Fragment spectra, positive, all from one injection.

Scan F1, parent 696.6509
ion at 311.2939, 1.00 "C20H39O2+"
ion at 321.2800, 0.03
ion at 562.6473, 0.04
ion at 696.6511, 0.31 "C43H86NO5+ precursor"
Assignment: Ion formula C43H86NO5+; adduct and structure open.
Ranked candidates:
- 2-hydroxyethyl-methyl-bis(2-octadecanoyloxyethyl)azanium, CCCCCCCCCCCCCCCCCC(=O)OCC[N+](C)(CCO)CCOC(=O)CCCCCCCCCCCCCCCCC as [M]+ (30%)
- CCCCCCCCCCCCCCCCCC(=O)OCCN(CCCO)CCOC(=O)CCCCCCCCCCCCCCCCC as [M+H]+ (5%)
- CCCCCCCCCCCCCCCCCC(=O)OCC[N+](C)(C)CC(O)COC(=O)CCCCCCCCCCCCCCCCC as [M]+ (4%)
- something else (61%)

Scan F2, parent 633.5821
ion at 57.0702, 0.06 "C4H9+"
ion at 67.0544, 0.07 "C5H7+"
ion at 69.0700, 0.08 "C5H9+"
ion at 71.0857, 0.15 "C5H11+"
ion at 81.0700, 0.16 "C6H9+"
ion at 83.0856, 0.21 "C6H11+"
ion at 85.1012, 0.18 "C6H13+"
ion at 95.0855, 0.21 "C7H11+"
ion at 97.1011, 0.20 "C7H13+"
ion at 109.1012, 0.10 "C8H13+"
ion at 123.1168, 0.05 "C9H15+"
ion at 293.2845, 0.09 "C20H37O+"
ion at 399.0727, 0.04
ion at 633.5805, 1.00 "C41H77O4+ precursor"
Assignment: Best ion formula, uncertain: C41H77O4+. Likely class: Glycerolipids.

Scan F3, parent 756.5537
ion at 59.0494, 0.03
ion at 88.1124, 0.07 "C5H14N+"
ion at 184.0734, 0.08 "C5H15NO4P+"
ion at 242.1612, 0.04
ion at 327.2896, 0.09 "C20H39O3+"
ion at 341.3046, 0.60 "C21H41O3+"
ion at 535.0132, 0.05
ion at 615.5353, 1.00 "C40H71O4+"
Assignment: Ion formula C42H79NO8P+; adduct and structure open. Likely class: Glycerophospholipids.

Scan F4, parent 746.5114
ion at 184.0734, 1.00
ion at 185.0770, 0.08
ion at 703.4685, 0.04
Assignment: Ion formula C41H74NNaO7P+; adduct and structure open. Likely class: Glycerophospholipids. Another ion of the same compound would help confirm this.

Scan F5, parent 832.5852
ion at 86.0967, 0.22 "C5H12N+"
ion at 146.9826, 0.21 "C2H5NaO4P+"
ion at 184.0728, 0.39
ion at 203.8226, 0.20
ion at 228.2237, 0.19
ion at 242.1488, 0.22
ion at 245.9687, 0.20
ion at 442.4902, 0.24
ion at 445.0716, 0.22
ion at 642.5862, 0.21
ion at 649.5141, 1.00
ion at 757.1359, 0.26
ion at 789.3775, 0.24
Assignment: Lipid PC 38:4 (C46H84NO8P, [M+Na]+); chains and positions are not fixed. Another ion of the same compound would help confirm this.

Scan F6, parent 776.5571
ion at 120.9659, 0.06
ion at 164.0079, 0.21 "C2H8NNaO4P+"
ion at 184.0733, 1.00
ion at 185.0758, 0.06
ion at 186.0781, 0.07
ion at 465.2348, 0.04
ion at 509.8277, 0.04
ion at 635.5316, 0.07
ion at 637.9761, 0.03
ion at 720.0278, 0.03
ion at 733.5115, 0.30 "C41H75NaO7P+ (loss of C2H5N)"
ion at 776.5532, 0.18 "C43H80NNaO7P+ precursor"
Assignment: Ion formula C43H80NNaO7P+; adduct and structure open. Likely class: Glycerophospholipids. Another ion of the same compound would help confirm this.

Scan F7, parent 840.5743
ion at 86.1029, 0.10
ion at 120.9667, 0.09
ion at 184.0739, 0.54
ion at 207.9979, 1.00 "C3H8NNaO6P+"
ion at 246.7462, 0.10
ion at 252.8159, 0.11
ion at 331.1014, 0.11
Assignment: Lipid PS 38:1 (C44H84NO10P, [M+Na]+); chains and positions are not fixed. Another ion of the same compound would help confirm this.

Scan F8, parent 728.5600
ion at 69.0699, 0.03
ion at 81.0699, 0.04
ion at 95.0856, 0.05 "C7H11+"
ion at 121.1012, 0.03
ion at 135.1169, 0.03
ion at 339.2892, 1.00 "C21H39O3+"
ion at 390.2765, 0.26 "C20H41NO4P+"
Assignment: Ion formula C41H79NO7P+; adduct and structure open.

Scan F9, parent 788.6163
ion at 184.0733, 1.00 "C5H15NO4P+"
Assignment: Lipid PC 36:1 (C44H86NO8P, [M+H]+); chains and positions are not fixed.

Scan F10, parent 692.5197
ion at 71.0856, 0.05 "C5H11+"
ion at 81.0700, 0.03
ion at 85.1011, 0.04
ion at 95.0857, 0.05 "C7H11+"
ion at 109.1015, 0.05 "C8H13+"
ion at 184.0734, 0.06 "C5H15NO4P+"
ion at 239.2371, 0.05 "C16H31O+"
ion at 551.5029, 1.00 "C35H67O4+"
ion at 577.5143, 0.12
Assignment: Ion formula C37H75NO8P+; adduct and structure open. Likely class: Glycerophospholipids.

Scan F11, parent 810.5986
ion at 184.0733, 1.00 "C5H15NO4P+"
Assignment: Lipid PC 38:4 (C46H84NO8P, [M+H]+); chains and positions are not fixed.

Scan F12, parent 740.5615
ion at 71.0856, 0.15 "C5H11+"
ion at 93.0697, 0.18 "C7H9+"
ion at 95.0859, 0.15 "C7H11+"
ion at 97.0652, 0.18 "C6H9O+"
ion at 107.0852, 0.15 "C8H11+"
ion at 109.1008, 0.17 "C8H13+"
ion at 121.1017, 0.14 "C9H13+"
ion at 135.9391, 0.15
ion at 294.3177, 0.18
ion at 349.2733, 1.00 "C22H37O3+"
ion at 363.2887, 0.88 "C23H39O3+"
ion at 378.2768, 0.28 "C19H41NO4P+"
ion at 392.2943, 0.23
ion at 586.1487, 0.18
Assignment: Ion formula C42H79NO7P+; adduct and structure open. Likely class: Glycerophospholipids.

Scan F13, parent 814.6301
ion at 184.0733, 1.00 "C5H15NO4P+"
Assignment: C46H89NO8P+; most likely C46H88NO8P as [M+H]+. No structure assigned. Likely class: Glycerophospholipids.

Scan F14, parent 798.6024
ion at 184.0733, 1.00 "C5H15NO4P+"
ion at 657.5825, 0.16 "C43H77O4+"
Assignment: Ion formula C45H85NO8P+; adduct and structure open. Likely class: Glycerophospholipids.

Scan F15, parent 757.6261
ion at 184.0735, 1.00 "C5H15NO4P+"
ion at 616.5345, 0.04
Assignment: sphingomyelin; SM 38:2;O2; C43H85N2O6P; [M+H]+.

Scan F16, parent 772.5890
ion at 184.0734, 1.00 "C5H15NO4P+"
ion at 631.5661, 0.13 "C41H75O4+"
Assignment: Ion formula C43H83NO8P+; adduct and structure open.

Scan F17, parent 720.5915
ion at 184.0734, 1.00 "C5H15NO4P+"
Assignment: Ion formula C40H83NO7P+; adduct and structure open. Likely class: Glycerophospholipids.

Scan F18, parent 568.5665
ion at 283.2628, 0.05 "C18H35O2+"
ion at 284.2939, 0.23 "C18H38NO+"
ion at 311.2932, 0.19 "C20H39O2+"
ion at 312.3251, 0.09 "C20H42NO+"
ion at 343.8186, 0.02
ion at 568.5665, 1.00 "C36H74NO3+ precursor"
Assignment: Ion formula C36H74NO3+; adduct and structure open. Likely class: Fatty Acyls.

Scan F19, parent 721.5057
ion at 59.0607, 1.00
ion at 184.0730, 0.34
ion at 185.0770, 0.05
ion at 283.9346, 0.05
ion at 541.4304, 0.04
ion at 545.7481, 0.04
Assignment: Unassigned.

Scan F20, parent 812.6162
ion at 184.0734, 1.00 "C5H15NO4P+"
Assignment: Lipid PC 38:3 (C46H86NO8P, [M+H]+); chains and positions are not fixed.

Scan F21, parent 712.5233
ion at 81.0701, 0.06 "C6H9+"
ion at 93.0700, 0.10 "C7H9+"
ion at 95.0853, 0.07 "C7H11+"
ion at 121.1015, 0.06 "C9H13+"
ion at 131.0861, 0.07 "C10H11+"
ion at 145.1009, 0.06 "C11H13+"
ion at 191.1800, 0.06 "C14H23+"
ion at 204.7615, 0.06
ion at 245.1221, 0.06
ion at 257.2255, 0.12 "C19H29+"
ion at 349.2741, 1.00 "C22H37O3+"
ion at 364.2606, 0.37 "C18H39NO4P+"
ion at 563.8685, 0.08
ion at 675.1984, 0.07
Assignment: Ion formula C40H75NO7P+; adduct and structure open. Likely class: Glycerophospholipids.

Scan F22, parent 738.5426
ion at 81.0701, 0.20 "C6H9+"
ion at 95.0854, 0.14 "C7H11+"
ion at 194.9611, 0.14
ion at 252.9030, 0.14
ion at 349.2728, 0.89 "C22H37O3+"
ion at 361.2743, 1.00 "C23H37O3+"
ion at 378.2780, 0.21
ion at 390.2763, 0.16 "C20H41NO4P+"
ion at 496.7316, 0.14
ion at 542.6343, 0.17
ion at 557.4378, 0.14 "C39H57O2+"
ion at 591.8065, 0.14
ion at 631.8217, 0.15
ion at 698.4797, 0.13
Assignment: Ion formula C42H77NO7P+; adduct and structure open.

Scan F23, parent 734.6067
ion at 184.0734, 1.00 "C5H15NO4P+"
Assignment: C41H85NO7P+; most likely C41H84NO7P as [M+H]+. No structure assigned. Likely class: Glycerophospholipids.

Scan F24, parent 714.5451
ion at 305.0468, 0.07
ion at 311.2576, 0.07 "C19H35O3+"
ion at 325.2731, 1.00 "C20H37O3+"
ion at 337.2753, 0.10 "C21H37O3+"
ion at 339.2904, 0.15 "C21H39O3+"
ion at 390.2767, 0.33 "C20H41NO4P+"
ion at 534.3479, 0.07
Assignment: Ion formula C40H77NO7P+; adduct and structure open. Likely class: Glycerophospholipids.

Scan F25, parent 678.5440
ion at 57.0339, 0.11 "C3H5O+"
ion at 57.0703, 0.26 "C4H9+"
ion at 71.0856, 0.39 "C5H11+"
ion at 73.0197, 0.06
ion at 80.9072, 0.05
ion at 85.1013, 0.35 "C6H13+"
ion at 87.9113, 0.06
ion at 200.9667, 0.06
ion at 256.9989, 0.07
ion at 358.8100, 0.07
ion at 385.1295, 0.06
ion at 434.0089, 0.07
ion at 537.5239, 1.00 "C35H69O3+"
ion at 603.7095, 0.07
Assignment: Ion formula C37H77NO7P+; adduct and structure open. Likely class: Glycerophospholipids.

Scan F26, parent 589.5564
ion at 57.0702, 0.18 "C4H9+"
ion at 67.0544, 0.24 "C5H7+"
ion at 69.0702, 0.26 "C5H9+"
ion at 71.0860, 0.16 "C5H11+"
ion at 83.0857, 0.21 "C6H11+"
ion at 95.0856, 0.33 "C7H11+"
ion at 97.0648, 0.29 "C6H9O+"
ion at 97.1012, 0.33 "C7H13+"
ion at 107.0859, 0.18 "C8H11+"
ion at 109.1011, 0.31 "C8H13+"
ion at 135.1166, 0.26 "C10H15+"
ion at 307.2993, 1.00 "C21H39O+"
Assignment: Best ion formula, uncertain: C39H73O3+.

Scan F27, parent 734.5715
ion at 101.9060, 0.07
ion at 109.1013, 0.08 "C8H13+"
ion at 184.0742, 0.55 "C5H15NO4P+"
ion at 346.0175, 0.08
ion at 541.4752, 0.09 "C33H66O3P+"
ion at 593.5513, 1.00 "C38H73O4+"
ion at 685.6837, 0.09
Assignment: Ion formula C40H81NO8P+; adduct and structure open. Likely class: Glycerophospholipids.

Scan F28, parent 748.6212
ion at 57.0703, 0.03
ion at 71.0857, 0.03
ion at 83.0856, 0.03
ion at 95.0856, 0.04 "C7H11+"
ion at 184.0734, 0.64 "C5H15NO4P+"
ion at 605.5507, 0.08 "C39H73O4+"
ion at 606.5541, 0.15
ion at 607.5572, 1.00
Assignment: [M+H]+ of PC O-34:0, C42H86NO7P (rule-based lipid annotation).

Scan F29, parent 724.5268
ion at 88.1123, 0.11 "C5H14N+"
ion at 120.9664, 0.39
ion at 164.0084, 1.00 "C2H8NNaO4P+"
ion at 250.8182, 0.07
ion at 258.8872, 0.09
ion at 261.0117, 0.08
ion at 279.2683, 0.08 "C19H35O+"
ion at 424.8135, 0.09
ion at 441.2423, 0.09
ion at 469.1213, 0.09
ion at 561.5231, 0.31
ion at 583.5026, 0.11
ion at 681.4818, 0.98 "C37H71NaO7P+ (loss of C2H5N)"
ion at 724.5222, 0.42 "C39H76NNaO7P+ precursor"
Assignment: Lipid PE O-34:2 (C39H76NO7P, [M+Na]+); chains and positions are not fixed. Another ion of the same compound would help confirm this.

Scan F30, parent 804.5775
ion at 87.9125, 0.05
ion at 184.0745, 0.19
ion at 430.4815, 0.07
ion at 431.8656, 0.06
ion at 573.9746, 0.06
ion at 605.5405, 0.06
ion at 619.5671, 1.00 "C40H75O4+"
ion at 752.0517, 0.07
Assignment: Fragments are those of a phosphatidylserine. Mass fits PS 37:1, C43H82NO10P, as [M+H]+.

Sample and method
Sample origin: Homo sapiens
MS platform: Thermo Q Exactive Orbitrap
Preparation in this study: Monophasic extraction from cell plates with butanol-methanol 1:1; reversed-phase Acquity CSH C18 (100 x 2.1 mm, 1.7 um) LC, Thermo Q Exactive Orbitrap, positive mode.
Sample: extract: butanol-methanol 1:1; material: prostate cancer cells; genotype: wild type control; strain: 22Rv1; chromatography: Reversed phase; Acquity CSH C18 (100 x 2.1mm, 1.7um)
Project: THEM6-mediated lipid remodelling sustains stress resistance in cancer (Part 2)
